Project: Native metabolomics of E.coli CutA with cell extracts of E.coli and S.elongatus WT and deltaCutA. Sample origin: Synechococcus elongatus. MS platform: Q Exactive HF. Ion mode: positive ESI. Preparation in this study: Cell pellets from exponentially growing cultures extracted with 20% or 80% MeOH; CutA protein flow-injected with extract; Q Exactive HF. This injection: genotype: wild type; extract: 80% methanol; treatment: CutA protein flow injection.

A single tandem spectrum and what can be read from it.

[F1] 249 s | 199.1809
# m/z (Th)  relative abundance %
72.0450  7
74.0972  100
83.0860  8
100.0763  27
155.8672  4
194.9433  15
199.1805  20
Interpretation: Ion C11H23N2O+, likely [M+H]+ of C11H22N2O; structure open.
Peak assignments: 72.0450 C3H6NO+ (C8H17N lost) | 74.0972 C4H12N+ (C7H11NO lost) | 83.0860 C6H11+ (C5H12N2O lost) | 100.0763 C5H10NO+ (C6H13N lost) | 199.1805 C11H23N2O+ precursor
Possible structures for C11H22N2O [M+H]+ (probability): 3-cyclohexyl-1,1-diethylurea, CCN(CC)C(=O)NC1CCCCC1: 0.20 | something else: 0.80
